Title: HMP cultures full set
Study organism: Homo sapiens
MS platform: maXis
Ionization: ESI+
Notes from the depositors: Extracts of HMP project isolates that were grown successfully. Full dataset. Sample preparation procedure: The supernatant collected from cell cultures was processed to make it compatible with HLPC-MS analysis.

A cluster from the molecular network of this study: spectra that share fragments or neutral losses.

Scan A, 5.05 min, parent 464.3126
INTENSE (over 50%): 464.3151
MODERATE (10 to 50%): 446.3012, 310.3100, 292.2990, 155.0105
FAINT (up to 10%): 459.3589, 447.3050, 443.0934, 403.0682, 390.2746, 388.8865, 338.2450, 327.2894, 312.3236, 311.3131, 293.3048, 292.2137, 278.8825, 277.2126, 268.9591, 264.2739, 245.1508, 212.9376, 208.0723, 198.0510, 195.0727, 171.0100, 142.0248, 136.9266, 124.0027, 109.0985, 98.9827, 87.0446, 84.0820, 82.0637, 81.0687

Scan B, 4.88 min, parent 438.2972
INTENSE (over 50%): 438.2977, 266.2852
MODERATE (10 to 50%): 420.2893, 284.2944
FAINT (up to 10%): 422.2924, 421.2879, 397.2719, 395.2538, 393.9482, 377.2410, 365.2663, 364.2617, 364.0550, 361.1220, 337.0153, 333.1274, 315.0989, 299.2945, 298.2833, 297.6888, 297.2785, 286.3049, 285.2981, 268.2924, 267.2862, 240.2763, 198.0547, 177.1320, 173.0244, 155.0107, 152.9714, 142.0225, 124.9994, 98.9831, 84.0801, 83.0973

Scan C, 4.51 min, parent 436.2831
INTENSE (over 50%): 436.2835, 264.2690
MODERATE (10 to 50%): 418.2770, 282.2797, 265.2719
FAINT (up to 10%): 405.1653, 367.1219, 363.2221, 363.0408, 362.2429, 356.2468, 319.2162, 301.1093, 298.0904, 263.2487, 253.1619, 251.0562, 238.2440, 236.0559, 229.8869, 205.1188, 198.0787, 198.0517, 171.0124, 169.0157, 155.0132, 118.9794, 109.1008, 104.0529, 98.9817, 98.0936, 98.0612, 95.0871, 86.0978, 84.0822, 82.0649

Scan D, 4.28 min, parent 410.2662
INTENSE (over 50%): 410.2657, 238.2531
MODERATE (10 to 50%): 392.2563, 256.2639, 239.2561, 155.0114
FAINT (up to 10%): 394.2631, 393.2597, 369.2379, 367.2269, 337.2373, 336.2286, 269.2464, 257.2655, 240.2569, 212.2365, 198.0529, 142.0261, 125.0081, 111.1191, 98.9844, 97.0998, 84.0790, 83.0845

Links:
A = D +C4H6 (54.0464)
A = B +C2H2 (26.0154)
C = D +C2H2 (26.0168)

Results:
A: Lipid LPE O-18:2 (C23H46NO6P, [M+H]+); chains and positions are not fixed.
D: Peaks explained: 392.2563 C19H39NO5P+, 336.2286 C16H35NO4P+, 256.2639 C16H34NO+, 238.2531 C16H32N+. Lipid LPE O-14:1 (C19H40NO6P, [M+H]+); chains and positions are not fixed.
B: [M+H]+ of C21H44NO6P. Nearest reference: LPE O-16:1; the fit is partial. Belongs to ether lysophosphatidylethanolamine.
C: Fragments: 362.2429 C18H37NO4P+, 282.2797 C18H36NO+, 264.2690 C18H34N+, 198.0517 C5H13NO5P+, 109.1008 C8H13+, 82.0649 C5H8N+. Composition C21H43NO6P+; not identified further.
